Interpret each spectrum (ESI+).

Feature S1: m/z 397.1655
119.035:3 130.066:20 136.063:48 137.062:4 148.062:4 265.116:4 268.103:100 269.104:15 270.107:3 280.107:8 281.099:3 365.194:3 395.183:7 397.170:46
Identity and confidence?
Ion C19H21N6O4+, likely [M+H]+ of C19H20N6O4; structure open. Class: Purine nucleosides. Confidence 0.94. Elutes at 9.1 min.
Peak formulas, by exact mass: 268.103: C10H14N5O4+; 136.063: C7H8N2O+•; 130.066: C9H8N+
Chance of each structure for C19H20N6O4 [M+H]+: OCC1OC(n2cnc3c(NCc4c[nH]c5ccccc45)ncnc32)C(O)C1O (in silico), p=0.17; none of these, p=0.83

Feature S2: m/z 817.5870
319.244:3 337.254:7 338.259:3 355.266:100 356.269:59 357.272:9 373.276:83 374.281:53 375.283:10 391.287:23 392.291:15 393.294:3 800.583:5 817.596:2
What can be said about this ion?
Tentative composition C48H81O10+. Confidence 0.72. Elutes at 13.5 min.
Peak formulas, by exact mass: 392.291: C24H40O4+•; 391.287: C24H39O4+; 374.281: C24H38O3+•; 373.276: C24H37O3+; 356.269: C24H36O2+•; 355.266: C24H35O2+; 337.254: C24H33O+

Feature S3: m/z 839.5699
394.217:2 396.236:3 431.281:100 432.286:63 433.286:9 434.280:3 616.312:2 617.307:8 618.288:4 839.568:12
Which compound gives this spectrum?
Composition C48H80NaO10+; not identified further. Class: Steroids and steroid derivatives. Confidence 1.00. Elutes at 16.7 min.
Peak formulas, by exact mass: 839.568: C48H80NaO10+ (precursor); 431.281: C26H39O5+

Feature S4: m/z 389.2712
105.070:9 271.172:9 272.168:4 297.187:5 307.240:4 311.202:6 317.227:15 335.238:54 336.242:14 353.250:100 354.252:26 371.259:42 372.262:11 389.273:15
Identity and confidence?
Composition C24H37O4+; not identified further. Class: Steroids and steroid derivatives. Confidence 1.00. Elutes at 15.0 min.
Peak formulas, by exact mass: 389.273: C24H37O4+ (precursor); 371.259: C24H35O3+ (loss of H2O); 353.250: C24H33O2+ (loss of 2 H2O); 335.238: C24H31O+ (loss of 3 H2O); 317.227: C24H29+ (loss of H8O4); 311.202: C21H27O2+ (loss of C3H10O2); 105.070: C8H9+
Chance of each structure: 7-Ketodeoxycholic acid, CC(CCC(=O)O)C1CCC2C3C(=O)CC4CC(O)CCC4(C)C3CC(O)C12C as [M+H-H2O]+, p=0.30; 9(11),(5beta)-Cholenic acid-3alpha-ol-12-one, CC(CCC(=O)O)C1CCC2C3CCC4CC(O)CCC4(C)C3=CC(=O)C12C as [M+H]+, p=0.07; none of these, p=0.63

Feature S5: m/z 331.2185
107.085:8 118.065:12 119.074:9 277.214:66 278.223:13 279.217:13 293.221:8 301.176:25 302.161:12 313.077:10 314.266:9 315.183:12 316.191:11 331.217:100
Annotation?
No annotation. Elutes at 15.3 min.

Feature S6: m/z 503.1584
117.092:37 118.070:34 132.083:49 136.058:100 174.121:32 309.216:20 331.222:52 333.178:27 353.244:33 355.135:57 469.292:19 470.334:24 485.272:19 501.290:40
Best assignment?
No confident match or formula. Elutes at 16.0 min.

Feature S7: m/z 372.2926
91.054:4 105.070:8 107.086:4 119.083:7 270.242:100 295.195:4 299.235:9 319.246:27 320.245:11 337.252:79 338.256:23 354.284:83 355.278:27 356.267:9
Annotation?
Composition C24H38NO2+; not identified further. Confidence 0.97. Elutes at 14.4 min.
Peak formulas, by exact mass: 337.252: C24H33O+ (loss of H2O + NH3); 270.242: C16H32NO2+; 107.086: C8H11+; 105.070: C8H9+

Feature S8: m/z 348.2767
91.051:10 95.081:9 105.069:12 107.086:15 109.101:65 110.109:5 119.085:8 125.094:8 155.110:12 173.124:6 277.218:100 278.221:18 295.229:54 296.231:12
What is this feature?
Ion C18H38NO5+, likely [M+NH4]+ of C18H34O5; structure open. Confidence 0.96. Elutes at 14.1 min.
Peak formulas, by exact mass: 295.229: C18H31O3+ (loss of 2 H2O + NH3); 277.218: C18H29O2+ (loss of H9NO3); 119.085: C9H11+; 109.101: C8H13+; 107.086: C8H11+

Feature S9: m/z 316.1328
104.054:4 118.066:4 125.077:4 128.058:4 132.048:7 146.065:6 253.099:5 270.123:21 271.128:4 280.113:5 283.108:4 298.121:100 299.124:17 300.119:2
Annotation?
Ion C16H18N3O4+, likely [M+H]+ of C16H17N3O4; structure open. Confidence 0.94. Elutes at 7.2 min.
Peak formulas, by exact mass: 298.121: C16H16N3O3+ (loss of H2O); 270.123: C15H16N3O2+ (loss of CH2O2); 253.099: C15H13N2O2+ (loss of CH5NO2); 118.066: C8H8N+
Chance of each structure for C16H17N3O4 [M+H]+: Asperochramide D, O=C1NC(CC2(O)C(=O)Nc3ccccc32)C(=O)N2CCCC12, p=0.19; O=C1C2CCCN2C(=O)C2(O)CC3(O)c4ccccc4NC3N12 (in silico), p=0.03; O=C1C2C(O)C3(O)c4ccccc4NC3N2C(=O)C2CCCN12 (in silico), p=0.03; none of these, p=0.75

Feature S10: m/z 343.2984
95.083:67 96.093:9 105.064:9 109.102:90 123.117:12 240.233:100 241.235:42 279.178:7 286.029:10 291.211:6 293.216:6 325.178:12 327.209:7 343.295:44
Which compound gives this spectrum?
Composition C19H39N2O3+; not identified further. Class: Carboxylic acids and derivatives. Confidence 1.00. Elutes at 16.0 min.
Peak formulas, by exact mass: 343.295: C19H39N2O3+ (precursor); 240.233: C15H30NO+; 123.117: C9H15+; 109.102: C8H13+

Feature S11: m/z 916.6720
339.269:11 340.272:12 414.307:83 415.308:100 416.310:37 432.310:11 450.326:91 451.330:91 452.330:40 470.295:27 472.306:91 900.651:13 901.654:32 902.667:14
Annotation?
Composition C52H90N3O10+; not identified further. Another ion of the same compound would help confirm this. Confidence 0.94. Elutes at 17.4 min.
Peak formulas, by exact mass: 470.295: C21H44NO10+; 415.308: C23H43O6+; 339.269: C24H35O+

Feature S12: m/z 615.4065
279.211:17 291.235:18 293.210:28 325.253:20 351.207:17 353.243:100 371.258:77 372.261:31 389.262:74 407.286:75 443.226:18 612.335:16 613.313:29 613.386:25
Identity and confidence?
Unassigned. Elutes at 15.2 min.

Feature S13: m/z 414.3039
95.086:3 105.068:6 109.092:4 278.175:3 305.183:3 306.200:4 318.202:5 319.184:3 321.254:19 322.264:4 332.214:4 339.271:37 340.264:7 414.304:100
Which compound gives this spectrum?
Composition C26H40NO3+; not identified further. Class: Steroids and steroid derivatives. Possibly formed in the source. Confidence 0.98. Elutes at 17.3 min.
Peak formulas, by exact mass: 414.304: C26H40NO3+ (precursor); 340.264: C23H34NO+ (loss of C3H6O2); 339.271: C24H35O+ (loss of C2H5NO2); 322.264: C24H34+•; 278.175: C16H24NO3+; 95.086: C7H11+

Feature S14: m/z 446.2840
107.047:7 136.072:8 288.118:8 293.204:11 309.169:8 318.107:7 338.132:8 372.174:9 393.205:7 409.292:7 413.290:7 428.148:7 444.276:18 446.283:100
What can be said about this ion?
Unassigned. Elutes at 12.2 min.

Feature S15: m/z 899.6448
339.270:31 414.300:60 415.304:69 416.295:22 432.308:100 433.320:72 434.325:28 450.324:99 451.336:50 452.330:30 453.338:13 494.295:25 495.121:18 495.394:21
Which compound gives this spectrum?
Composition C52H87N2O10+; not identified further. Class: Steroids and steroid derivatives. Confidence 1.00. Elutes at 16.8 min.
Peak formulas, by exact mass: 495.394: C32H51N2O2+; 494.295: C23H44NO10+; 453.338: C30H45O3+; 452.330: C33H42N+; 416.295: C29H38NO+; 415.304: C23H43O6+; 414.300: C26H40NO3+; 339.270: C24H35O+

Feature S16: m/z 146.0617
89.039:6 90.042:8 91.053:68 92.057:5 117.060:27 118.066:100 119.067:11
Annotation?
Indole-3-carboxaldehyde, C9H7NO, [M+H]+, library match (level 2). SMILES O=Cc1c[nH]c2ccccc12 The spectrum does not separate it from Indole-4-carboxaldehyde (O=Cc1cccc2[nH]ccc12). Belongs to Indoles and derivatives. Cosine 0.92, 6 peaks. Elutes at 9.9 min.
Peak formulas, by exact mass: 118.066: C8H8N+ (loss of CO)

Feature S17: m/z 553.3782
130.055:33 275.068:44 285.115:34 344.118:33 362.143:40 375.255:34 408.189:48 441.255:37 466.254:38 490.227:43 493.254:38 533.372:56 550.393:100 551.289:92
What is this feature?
No confident match or formula. Elutes at 13.8 min.

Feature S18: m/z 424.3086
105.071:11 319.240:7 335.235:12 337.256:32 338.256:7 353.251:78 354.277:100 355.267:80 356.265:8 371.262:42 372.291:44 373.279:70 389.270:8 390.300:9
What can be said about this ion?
Not annotated. Elutes at 14.5 min.

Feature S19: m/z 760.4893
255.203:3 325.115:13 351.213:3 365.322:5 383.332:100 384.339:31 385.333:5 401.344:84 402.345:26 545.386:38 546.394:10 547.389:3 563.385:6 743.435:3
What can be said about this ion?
Ion C39H70NO13+, likely [M+NH4]+ of C39H66O13; structure open. Class: Steroids and steroid derivatives. Confidence 0.95. Elutes at 13.4 min.
Peak formulas, by exact mass: 546.394: C33H54O6+•; 401.344: C27H45O2+; 385.333: C23H45O4+; 384.339: C27H44O+•; 383.332: C27H43O+; 365.322: C27H41+; 325.115: C12H21O10+

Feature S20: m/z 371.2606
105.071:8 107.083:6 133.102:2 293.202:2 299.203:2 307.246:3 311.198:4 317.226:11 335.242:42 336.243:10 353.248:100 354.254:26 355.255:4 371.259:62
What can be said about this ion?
Composition C24H35O3+; not identified further. Class: Steroids and steroid derivatives. Possibly formed in the source. Confidence 0.99. Elutes at 15.1 min.
Peak formulas, by exact mass: 371.259: C24H35O3+ (precursor); 353.248: C24H33O2+ (loss of H2O); 317.226: C24H29+ (loss of 3 H2O)

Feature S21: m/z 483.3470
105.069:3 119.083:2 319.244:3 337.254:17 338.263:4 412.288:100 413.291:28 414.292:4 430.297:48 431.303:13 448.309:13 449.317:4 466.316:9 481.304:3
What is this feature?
glycocholic acid, CC(CCC(=O)NCC(=O)O)C1CCC2C3C(O)CC4CC(O)CCC4(C)C3CC(O)C12C or a close isomer (C26H43NO6, [M+NH4]+). Class: Steroids and steroid derivatives. Confidence 1.00. Elutes at 14.3 min.
Peak formulas, by exact mass: 466.316: C26H44NO6+ (loss of NH3); 448.309: C26H42NO5+ (loss of H2O + NH3); 430.297: C26H40NO4+ (loss of 2 H2O + NH3); 412.288: C26H38NO3+ (loss of H9NO3); 337.254: C24H33O+
Chance of each structure for C26H43NO6 [M+NH4]+: glycocholic acid, CC(CCC(=O)NCC(=O)O)C1CCC2C3C(O)CC4CC(O)CCC4(C)C3CC(O)C12C, p=0.36; CC(CCC(=O)NCC(=O)O)C1CCC2C3(O)CCC4CC(O)CCC4(C)C3CC(O)C12C, p=0.15; glycohyocholic acid, CC(CCC(=O)NCC(=O)O)C1CCC2C3C(O)C(O)C4CC(O)CCC4(C)C3CCC12C, p=0.13; CC(CCC(=O)NCC(=O)O)C1CCC2C3CC(O)C4CC(O)CCC4(C)C3CC(O)C12C, p=0.12; none of these, p=0.24

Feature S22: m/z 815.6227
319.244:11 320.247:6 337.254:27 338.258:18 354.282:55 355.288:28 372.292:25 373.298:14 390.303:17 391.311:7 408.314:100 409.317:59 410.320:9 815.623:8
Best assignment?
Composition C48H83N2O8+; not identified further. Confidence 0.92. Elutes at 14.4 min.
Peak formulas, by exact mass: 815.623: C48H83N2O8+ (precursor); 409.317: C21H45O7+; 391.311: C27H39N2+; 372.292: C24H38NO2+; 355.288: C24H37NO+•; 354.282: C24H36NO+; 338.258: C19H34N2O3+•; 337.254: C24H33O+; 319.244: C24H31+

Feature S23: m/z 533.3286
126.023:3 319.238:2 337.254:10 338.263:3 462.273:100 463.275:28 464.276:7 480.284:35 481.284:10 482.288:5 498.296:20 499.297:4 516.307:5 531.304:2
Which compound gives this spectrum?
Neutral formula C26H45NO7S ([M+NH4]+); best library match Taurocholic acid, SMILES CC12CCC(O)CC1CC(O)C1C2CC(O)C2(C)C(C(C)CCC(=O)NCCS(=O)(=O)O)CCC12. Class: Lipids and lipid-like molecules / Steroids and steroid derivatives. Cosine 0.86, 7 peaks. Elutes at 13.4 min.
Peak formulas, by exact mass: 126.023: C2H8NO3S+

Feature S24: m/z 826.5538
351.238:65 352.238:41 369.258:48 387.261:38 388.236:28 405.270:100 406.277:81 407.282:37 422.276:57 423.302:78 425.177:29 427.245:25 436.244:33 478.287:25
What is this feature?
Ion C48H76NO10+, likely [2M+NH4]+ of C24H36O5; structure open. Class: Steroids and steroid derivatives. Another ion of the same compound would help confirm this. Confidence 0.90. Elutes at 14.0 min.
Peak formulas, by exact mass: 436.244: C24H36O7+•; 427.245: C33H31+; 425.177: C28H25O4+; 422.276: C20H40NO8+; 406.277: C27H36NO2+; 388.236: C19H34NO7+; 369.258: C28H33+; 352.238: C24H32O2+•; 351.238: C17H35O7+

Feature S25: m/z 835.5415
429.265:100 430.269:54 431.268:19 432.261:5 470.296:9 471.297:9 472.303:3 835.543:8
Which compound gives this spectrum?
Composition C48H76NaO10+; not identified further. Class: Steroids and steroid derivatives. Confidence 0.97. Elutes at 15.2 min.
Peak formulas, by exact mass: 835.543: C48H76NaO10+ (precursor); 429.265: C26H37O5+

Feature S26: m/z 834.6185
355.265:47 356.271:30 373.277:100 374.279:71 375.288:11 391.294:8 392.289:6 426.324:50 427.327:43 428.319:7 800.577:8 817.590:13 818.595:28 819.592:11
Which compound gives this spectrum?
Composition C48H84NO10+; not identified further. Class: Steroids and steroid derivatives. Confidence 0.97. Elutes at 16.3 min.
Peak formulas, by exact mass: 819.592: C47H81NO10+•; 818.595: C48H82O10+•; 428.319: C27H42NO3+; 426.324: C24H44NO5+; 375.288: C24H39O3+; 356.271: C24H36O2+•; 355.265: C24H35O2+

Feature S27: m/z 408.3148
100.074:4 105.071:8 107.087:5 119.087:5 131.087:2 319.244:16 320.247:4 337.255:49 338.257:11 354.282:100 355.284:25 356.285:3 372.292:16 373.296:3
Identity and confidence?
Composition C24H42NO4+; not identified further. Class: Steroids and steroid derivatives. Confidence 1.00. Elutes at 14.4 min.
Peak formulas, by exact mass: 372.292: C24H38NO2+ (loss of 2 H2O); 354.282: C24H36NO+ (loss of 3 H2O); 337.255: C24H33O+ (loss of H9NO3); 319.244: C24H31+ (loss of H11NO4); 107.087: C8H11+; 105.071: C8H9+

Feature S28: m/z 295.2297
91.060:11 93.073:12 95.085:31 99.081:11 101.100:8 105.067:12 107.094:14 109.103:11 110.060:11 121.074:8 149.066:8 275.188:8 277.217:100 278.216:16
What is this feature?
Composition C18H31O3+; not identified further. Confidence 1.00. Elutes at 16.2 min.
Peak formulas, by exact mass: 277.217: C18H29O2+ (loss of H2O); 99.081: C6H11O+; 95.085: C7H11+

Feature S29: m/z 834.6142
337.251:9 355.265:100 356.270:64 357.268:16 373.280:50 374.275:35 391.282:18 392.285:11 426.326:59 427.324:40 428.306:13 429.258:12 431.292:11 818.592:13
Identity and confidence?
Composition C48H84NO10+; not identified further. Class: Steroids and steroid derivatives. Confidence 0.97. Elutes at 13.6 min.
Peak formulas, by exact mass: 818.592: C48H82O10+•; 429.258: C33H33+; 428.306: C31H40O+•; 427.324: C31H41N+•; 426.326: C32H42+•; 391.282: C24H39O4+; 373.280: C27H35N+•; 356.270: C24H36O2+•; 355.265: C24H35O2+; 337.251: C24H33O+

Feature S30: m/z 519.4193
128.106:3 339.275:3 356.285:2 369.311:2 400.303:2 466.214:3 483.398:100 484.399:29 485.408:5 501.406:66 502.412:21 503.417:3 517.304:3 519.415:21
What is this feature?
Ion C31H55N2O4+, likely [M+H]+ of C31H54N2O4; structure open. Class: Steroids and steroid derivatives. Confidence 0.95. Elutes at 17.8 min.
Peak formulas, by exact mass: 519.415: C31H55N2O4+ (precursor); 501.406: C31H53N2O3+ (loss of H2O); 483.398: C31H51N2O2+ (loss of 2 H2O)
Chance of each structure for C31H54N2O4 [M+H]+: CC(=O)NCCCCCNC(=O)CCC(C)C1CCC2C3CCC4CC(O)CCC4(C)C3CC(O)C12C (in silico), p=0.16; none of these, p=0.84

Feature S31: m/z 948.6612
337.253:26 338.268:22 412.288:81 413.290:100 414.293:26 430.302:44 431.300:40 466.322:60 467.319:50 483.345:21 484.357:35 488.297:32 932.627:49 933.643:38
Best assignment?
glycocholic acid, CC(CCC(=O)NCC(=O)O)C1CCC2C3C(O)CC4CC(O)CCC4(C)C3CC(O)C12C or a close isomer (C26H43NO6, [2M+NH4]+). Class: Steroids and steroid derivatives. Another ion of the same compound would help confirm this. Confidence 0.92. Elutes at 14.3 min.
Peak formulas, by exact mass: 932.627: C51H86N3O12+ (loss of CH4); 466.322: C32H40N3+; 431.300: C23H43O7+; 413.290: C23H41O6+; 338.268: C20H36NO3+; 337.253: C24H33O+

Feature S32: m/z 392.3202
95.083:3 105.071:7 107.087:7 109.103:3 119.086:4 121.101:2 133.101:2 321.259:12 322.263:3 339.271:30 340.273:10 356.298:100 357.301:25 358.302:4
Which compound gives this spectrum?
Ion C24H42NO3+, likely [M+H]+ of C24H41NO3; structure open. Class: Steroids and steroid derivatives. Confidence 0.98. Elutes at 17.7 min.
Peak formulas, by exact mass: 356.298: C24H38NO+ (loss of 2 H2O); 339.271: C24H35O+ (loss of 2 H2O + NH3); 321.259: C24H33+ (loss of H9NO3); 119.086: C9H11+; 107.087: C8H11+; 105.071: C8H9+
Chance of each structure for C24H41NO3 [M+H]+: CC(CCC(N)=O)C1CCC2C3CCC4CC(O)CCC4(C)C3CC(O)C12C, p=0.24; CC(CCC(N)=O)C1CCC2C3C(O)CC4CC(O)CCC4(C)C3CCC12C, p=0.11; CC(CCC(N)=O)C1CCC2C3CC(O)C4CC(O)CCC4(C)C3CCC12C (in silico), p=0.04; none of these, p=0.61

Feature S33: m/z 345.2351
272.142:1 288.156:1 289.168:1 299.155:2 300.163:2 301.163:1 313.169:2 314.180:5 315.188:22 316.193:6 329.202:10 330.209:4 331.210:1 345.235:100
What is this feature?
Tentative composition C24H29N2+. Confidence 0.66. Elutes at 12.8 min.
Peak formulas, by exact mass: 345.235: C24H29N2+ (precursor); 330.209: C23H26N2+•; 329.202: C23H25N2+ (loss of CH4); 315.188: C22H23N2+ (loss of C2H6); 289.168: C20H21N2+ (loss of C4H8); 272.142: C20H18N+ (loss of C4H11N)

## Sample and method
Mass spectrometer: micrOTOF-Q II
Preparation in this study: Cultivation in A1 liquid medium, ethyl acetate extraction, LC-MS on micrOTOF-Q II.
Extract: ethyl acetate
Material: culture extract
Medium: A1 liquid medium
Run type: medium control
Study: Dataset Creation from GNPS Molcular Networking - LOTE03
Accession: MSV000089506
